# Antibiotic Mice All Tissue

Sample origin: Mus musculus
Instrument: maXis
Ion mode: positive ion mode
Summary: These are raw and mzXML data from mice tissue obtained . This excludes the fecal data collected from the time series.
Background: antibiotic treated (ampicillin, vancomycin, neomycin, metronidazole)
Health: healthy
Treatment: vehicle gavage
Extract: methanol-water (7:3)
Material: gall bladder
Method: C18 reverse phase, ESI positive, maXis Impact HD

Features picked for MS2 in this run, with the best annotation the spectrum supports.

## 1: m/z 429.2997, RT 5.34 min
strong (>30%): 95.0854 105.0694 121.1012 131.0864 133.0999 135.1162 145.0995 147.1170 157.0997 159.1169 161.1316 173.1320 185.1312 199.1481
The ion is C27H41O4+. (p = 0.99).
Peak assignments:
95.0854 = C7H11+
105.0694 = C8H9+
121.1012 = C9H13+
133.0999 = C10H13+
135.1162 = C10H15+
145.0995 = C11H13+
147.1170 = C11H15+
157.0997 = C12H13+
159.1169 = C12H15+
161.1316 = C12H17+
173.1320 = C13H17+
185.1312 = C14H17+
199.1481 = C15H19+

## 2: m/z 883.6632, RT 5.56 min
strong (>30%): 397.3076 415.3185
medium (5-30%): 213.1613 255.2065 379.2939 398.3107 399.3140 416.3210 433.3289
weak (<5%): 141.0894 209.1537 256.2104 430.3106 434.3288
The ion is C54H91O9+. This ion alone may not settle the call. (p = 0.93).
Peak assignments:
397.3076 = C27H41O2+
415.3185 = C27H43O3+
433.3289 = C27H45O4+

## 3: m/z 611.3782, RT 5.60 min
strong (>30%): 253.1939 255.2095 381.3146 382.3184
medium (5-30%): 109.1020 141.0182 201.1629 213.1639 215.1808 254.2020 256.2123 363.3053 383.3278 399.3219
The ion is C33H55O10+. Class: Steroids and steroid derivatives. (p = 0.99).
Peak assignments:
141.0182 = C6H5O4+
201.1629 = C15H21+
253.1939 = C19H25+
254.2020 = C19H26+•
255.2095 = C19H27+
381.3146 = C27H41O+
383.3278 = C27H43O+

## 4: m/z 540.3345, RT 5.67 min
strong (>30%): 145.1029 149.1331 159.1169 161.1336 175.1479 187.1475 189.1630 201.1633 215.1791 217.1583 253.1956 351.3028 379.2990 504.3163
The ion is C29H50NO6S+. Class: Steroids and steroid derivatives. (p = 0.97).
Peak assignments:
145.1029 = C8H17S+
159.1169 = C12H15+
175.1479 = C13H19+
187.1475 = C14H19+
189.1630 = C14H21+
201.1633 = C15H21+
215.1791 = C16H23+
217.1583 = C15H21O+
351.3028 = C26H39+ (C3H11NO6S lost)
379.2990 = C27H39O+ (C2H11NO5S lost)

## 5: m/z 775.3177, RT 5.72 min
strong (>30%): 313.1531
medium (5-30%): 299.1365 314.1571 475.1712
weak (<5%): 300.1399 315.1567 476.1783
Ion C40H47N4O12+, likely [M+H]+ of C40H46N4O12; structure open. Class: Tetrapyrroles and derivatives. (p = 0.97).
Peak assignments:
299.1365 = C17H19N2O3+
313.1531 = C18H21N2O3+

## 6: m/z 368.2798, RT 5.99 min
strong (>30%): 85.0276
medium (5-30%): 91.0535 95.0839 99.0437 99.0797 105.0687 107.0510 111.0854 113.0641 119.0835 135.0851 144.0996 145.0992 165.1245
The ion is C21H38NO4+. Class: Fatty Acyls. (p = 0.93).
Peak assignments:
85.0276 = C4H5O2+
91.0535 = C7H7+
99.0437 = C5H7O2+
99.0797 = C6H11O+
105.0687 = C8H9+

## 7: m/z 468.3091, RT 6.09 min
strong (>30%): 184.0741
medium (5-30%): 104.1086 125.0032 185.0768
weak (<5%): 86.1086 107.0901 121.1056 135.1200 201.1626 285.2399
The ion is C22H47NO7P+. Class: Glycerophospholipids. (p = 0.91).
Peak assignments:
184.0741 = C12H10NO+
201.1626 = C15H21+
285.2399 = C17H33O3+ (C5H14NO4P lost)

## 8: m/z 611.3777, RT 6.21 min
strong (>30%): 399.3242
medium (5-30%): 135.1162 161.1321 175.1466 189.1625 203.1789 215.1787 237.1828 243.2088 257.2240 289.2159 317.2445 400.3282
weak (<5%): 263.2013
Level 3: related to the [M+H]+ ion of 23-carboxy-7-hydroxy-24-norcholan-3-yl b-D-glucopyranosiduronic acid, CC(CCC(=O)O)C1CCC2C3C(O)CC4CC(OC5OC(C(=O)O)C(O)C(O)C5O)CCC4(C)C3CCC12C, with +C3H6 (+42.0470 Da). Ion C33H55O10+, neutral C33H54O10.
Peak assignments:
135.1162 = C10H15+
161.1321 = C12H17+
175.1466 = C13H19+
189.1625 = C14H21+
203.1789 = C15H23+
215.1787 = C16H23+
237.1828 = C15H25O2+
243.2088 = C18H27+
289.2159 = C19H29O2+
399.3242 = C27H43O2+

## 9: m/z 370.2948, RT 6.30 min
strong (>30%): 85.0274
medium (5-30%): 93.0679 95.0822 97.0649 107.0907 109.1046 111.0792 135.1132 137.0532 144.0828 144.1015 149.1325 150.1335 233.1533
The ion is C21H40NO4+. (p = 1.00).
Peak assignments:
85.0274 = C4H5O2+
97.0649 = C6H9O+
111.0792 = C7H11O+
144.1015 = C7H14NO2+
149.1325 = C11H17+

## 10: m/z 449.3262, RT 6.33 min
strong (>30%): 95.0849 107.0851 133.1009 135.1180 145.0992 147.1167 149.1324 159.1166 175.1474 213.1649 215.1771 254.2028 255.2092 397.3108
The ion is C27H45O5+. Class: Steroids and steroid derivatives. (p = 0.99).
Peak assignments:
95.0849 = C7H11+
107.0851 = C8H11+
133.1009 = C10H13+
147.1167 = C11H15+
149.1324 = C11H17+
159.1166 = C12H15+
175.1474 = C13H19+
255.2092 = C19H27+ (C8H18O5 lost)

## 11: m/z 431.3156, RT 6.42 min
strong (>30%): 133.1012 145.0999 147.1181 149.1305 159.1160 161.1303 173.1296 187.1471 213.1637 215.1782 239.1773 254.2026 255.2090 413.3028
The ion is C27H43O4+. (p = 1.00).
Peak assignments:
133.1012 = C10H13+
145.0999 = C11H13+
159.1160 = C12H15+
187.1471 = C14H19+
215.1782 = C16H23+
239.1773 = C18H23+ (C9H20O4 lost)
254.2026 = C19H26+•
255.2090 = C19H27+ (C8H16O4 lost)
413.3028 = C27H41O3+ (H2O lost)

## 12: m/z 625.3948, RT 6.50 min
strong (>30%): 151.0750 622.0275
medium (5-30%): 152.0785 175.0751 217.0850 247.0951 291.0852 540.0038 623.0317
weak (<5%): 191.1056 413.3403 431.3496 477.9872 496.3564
Ion C34H57O10+, likely [M+H]+ of C34H56O10; structure open. Class: Prenol lipids. (p = 0.91).
Peak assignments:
151.0750 = C9H11O2+
175.0751 = C11H11O2+
191.1056 = C12H15O2+
217.0850 = C13H13O3+
247.0951 = C14H15O4+
291.0852 = C15H15O6+

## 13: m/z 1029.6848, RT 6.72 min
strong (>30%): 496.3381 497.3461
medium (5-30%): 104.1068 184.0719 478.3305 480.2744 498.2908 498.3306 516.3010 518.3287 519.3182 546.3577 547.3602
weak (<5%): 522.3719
No confident match or formula.

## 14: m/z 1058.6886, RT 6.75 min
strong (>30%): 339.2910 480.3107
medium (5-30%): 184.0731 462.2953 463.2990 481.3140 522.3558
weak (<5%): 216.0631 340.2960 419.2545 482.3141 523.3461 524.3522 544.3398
No annotation.

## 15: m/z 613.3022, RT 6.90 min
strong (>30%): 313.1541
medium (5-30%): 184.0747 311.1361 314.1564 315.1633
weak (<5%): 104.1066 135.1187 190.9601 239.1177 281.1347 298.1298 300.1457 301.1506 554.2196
The ion is C35H41N4O6+. Class: Tetrapyrroles and derivatives. (p = 0.94).
Peak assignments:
184.0747 = C12H10NO+
311.1361 = C15H21NO6+•
313.1541 = C18H21N2O3+

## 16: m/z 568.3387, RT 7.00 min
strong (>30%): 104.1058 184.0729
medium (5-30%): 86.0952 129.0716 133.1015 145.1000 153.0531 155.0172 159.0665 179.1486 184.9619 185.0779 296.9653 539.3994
Lipid: LPC 22:6 (C30H50NO7P, [M+H]+). Double-bond position and branching are not determined.
Peak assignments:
86.0952 = C5H12N+
104.1058 = C5H14NO+
133.1015 = C10H13+
145.1000 = C11H13+
153.0531 = C8H9O3+
184.0729 = C5H15NO4P+

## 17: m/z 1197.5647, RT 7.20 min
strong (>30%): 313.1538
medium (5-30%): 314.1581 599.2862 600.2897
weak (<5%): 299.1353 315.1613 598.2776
Ion C68H77N8O12+, likely [2M+H]+ of C34H38N4O6; structure open. Class: Tetrapyrroles and derivatives. This ion alone may not settle the call. (p = 0.91).
Peak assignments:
313.1538 = C18H21N2O3+

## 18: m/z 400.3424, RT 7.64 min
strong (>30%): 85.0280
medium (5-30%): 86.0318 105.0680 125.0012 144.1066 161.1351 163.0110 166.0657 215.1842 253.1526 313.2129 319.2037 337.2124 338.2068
The ion is C23H46NO4+. Class: Fatty Acyls. (p = 0.98).
Peak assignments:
85.0280 = C4H5O2+

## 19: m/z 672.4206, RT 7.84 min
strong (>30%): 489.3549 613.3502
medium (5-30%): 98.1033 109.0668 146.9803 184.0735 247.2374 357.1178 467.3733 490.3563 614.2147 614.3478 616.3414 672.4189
Lipid PC 25:1;O (C33H64NO9P, [M+Na]+); chains and positions are not fixed. (p = 0.94).
Peak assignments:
146.9803 = C2H5NaO4P+
489.3549 = C30H49O5+ (C3H15NNaO4P lost)
672.4189 = precursor

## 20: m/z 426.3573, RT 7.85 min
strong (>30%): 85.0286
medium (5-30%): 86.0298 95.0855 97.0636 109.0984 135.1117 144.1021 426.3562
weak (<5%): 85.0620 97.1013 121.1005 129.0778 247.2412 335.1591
The ion is C25H48NO4+. Class: Fatty Acyls. (p = 1.00).
Peak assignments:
85.0286 = C4H5O2+
95.0855 = C7H11+
97.0636 = C6H9O+
97.1013 = C7H13+
121.1005 = C9H13+
144.1021 = C7H14NO2+
247.2412 = C18H31+ (C7H17NO4 lost)
426.3562 = precursor

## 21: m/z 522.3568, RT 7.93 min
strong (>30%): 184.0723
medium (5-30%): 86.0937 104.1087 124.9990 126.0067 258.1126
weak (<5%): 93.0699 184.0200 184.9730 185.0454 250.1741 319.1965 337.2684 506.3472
The ion is C26H53NO7P+. Class: Glycerophospholipids. (p = 1.00).
Peak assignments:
124.9990 = C2H6O4P+
184.0723 = C5H15NO4P+

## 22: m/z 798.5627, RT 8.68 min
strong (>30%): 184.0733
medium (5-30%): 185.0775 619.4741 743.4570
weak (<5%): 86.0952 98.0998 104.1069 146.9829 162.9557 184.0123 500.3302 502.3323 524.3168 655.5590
Ion C44H81NO9P+, likely [M+H]+ of C44H80NO9P; structure open. Class: Glycerophospholipids. (p = 0.92).
Peak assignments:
184.0733 = C5H15NO4P+

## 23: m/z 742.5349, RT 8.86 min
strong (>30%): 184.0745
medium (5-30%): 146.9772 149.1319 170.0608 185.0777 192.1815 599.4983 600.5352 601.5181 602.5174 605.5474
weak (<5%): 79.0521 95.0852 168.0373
The ion is C41H77NO8P+. Class: Glycerophospholipids. (p = 0.99).
Peak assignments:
95.0852 = C7H11+
149.1319 = C11H17+
184.0745 = C12H10NO+
599.4983 = C39H67O4+ (C2H10NO4P lost)
601.5181 = C39H69O4+ (C2H8NO4P lost)
605.5474 = C39H73O4+ (C2H4NO4P lost)

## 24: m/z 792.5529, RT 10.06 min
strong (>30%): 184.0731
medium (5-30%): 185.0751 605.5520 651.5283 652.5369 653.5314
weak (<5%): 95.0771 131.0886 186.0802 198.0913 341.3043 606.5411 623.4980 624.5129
The ion is C45H79NO8P+. Class: Glycerophospholipids. (p = 0.97).
Peak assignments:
184.0731 = C5H15NO4P+

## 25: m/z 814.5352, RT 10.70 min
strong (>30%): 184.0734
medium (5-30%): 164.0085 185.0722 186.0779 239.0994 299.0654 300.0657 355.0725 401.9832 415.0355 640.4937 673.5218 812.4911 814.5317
The ion is C45H78NNaO8P+. Class: Glycerophospholipids. This ion alone may not settle the call. (p = 0.91).
Peak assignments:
184.0734 = C5H15NO4P+
814.5317 = precursor

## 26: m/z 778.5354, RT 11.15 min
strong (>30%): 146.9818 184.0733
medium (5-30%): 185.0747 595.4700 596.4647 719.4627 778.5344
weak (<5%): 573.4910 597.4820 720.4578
Lipid PC 36:6 (C44H76NO8P, [M+H]+); chains and positions are not fixed. (p = 0.99).
Peak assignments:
184.0733 = C5H15NO4P+
595.4700 = C39H63O4+ (C5H14NO4P lost)
596.4647 = C38H62NO4+ (C6H15O4P lost)
719.4627 = C41H68O8P+ (C3H9N lost)
778.5344 = precursor

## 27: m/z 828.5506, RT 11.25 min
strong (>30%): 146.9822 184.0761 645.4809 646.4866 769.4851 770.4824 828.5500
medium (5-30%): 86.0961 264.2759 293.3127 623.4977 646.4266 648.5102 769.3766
The ion is C46H80NNaO8P+. Class: Glycerophospholipids. (p = 0.98).
Peak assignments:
86.0961 = C5H12N+
770.4824 = C43H72NaO8P+•
828.5500 = precursor

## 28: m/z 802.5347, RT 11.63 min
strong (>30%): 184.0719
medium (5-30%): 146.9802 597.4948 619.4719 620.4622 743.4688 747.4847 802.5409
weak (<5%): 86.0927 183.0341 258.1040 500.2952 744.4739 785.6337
The ion is C44H78NNaO8P+. Class: Glycerophospholipids. (p = 0.91).
Peak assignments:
146.9802 = C2H5NaO4P+
597.4948 = C34H71NaO4P+
802.5409 = precursor

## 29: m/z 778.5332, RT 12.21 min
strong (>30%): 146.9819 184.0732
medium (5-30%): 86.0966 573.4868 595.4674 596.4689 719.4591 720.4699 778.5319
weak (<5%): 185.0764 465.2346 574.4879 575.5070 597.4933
Lipid PC 36:6 (C44H76NO8P, [M+H]+); chains and positions are not fixed. (p = 0.98).
Peak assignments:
86.0966 = C5H12N+
184.0732 = C5H15NO4P+
719.4591 = C41H68O8P+ (C3H9N lost)
778.5319 = precursor

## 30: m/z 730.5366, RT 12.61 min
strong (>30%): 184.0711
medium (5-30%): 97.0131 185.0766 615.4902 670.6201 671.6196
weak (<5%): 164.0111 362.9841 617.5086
[M+H]+ of PC 32:2, C40H76NO8P (rule-based lipid annotation).
Peak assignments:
97.0131 = CH5O5+
617.5086 = C39H69O5+ (CH8NO3P lost)

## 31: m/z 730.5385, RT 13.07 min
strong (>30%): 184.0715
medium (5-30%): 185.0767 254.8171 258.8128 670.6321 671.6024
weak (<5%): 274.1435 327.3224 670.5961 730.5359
phosphatidylcholine; PC 32:2; C40H76NO8P; [M+H]+.
Peak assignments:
184.0715 = C5H15NO4P+
274.1435 = C16H20NO3+
730.5359 = precursor

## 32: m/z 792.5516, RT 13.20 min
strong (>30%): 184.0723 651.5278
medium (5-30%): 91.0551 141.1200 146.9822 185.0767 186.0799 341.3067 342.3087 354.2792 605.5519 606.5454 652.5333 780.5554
The ion is C45H79NO8P+. Class: Glycerophospholipids. (p = 0.97).
Peak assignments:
184.0723 = C5H15NO4P+
605.5519 = C42H71NO+•

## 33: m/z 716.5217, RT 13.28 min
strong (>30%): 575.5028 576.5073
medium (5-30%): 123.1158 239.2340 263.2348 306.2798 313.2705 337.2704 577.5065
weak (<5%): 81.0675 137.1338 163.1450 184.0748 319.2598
Level 3: PE 34:2 | C39H74NO8P | [M+H]+. Only the total of carbons and double bonds is known.
Peak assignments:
123.1158 = C9H15+
263.2348 = C18H31O+
575.5028 = C37H67O4+ (C2H8NO4P lost)
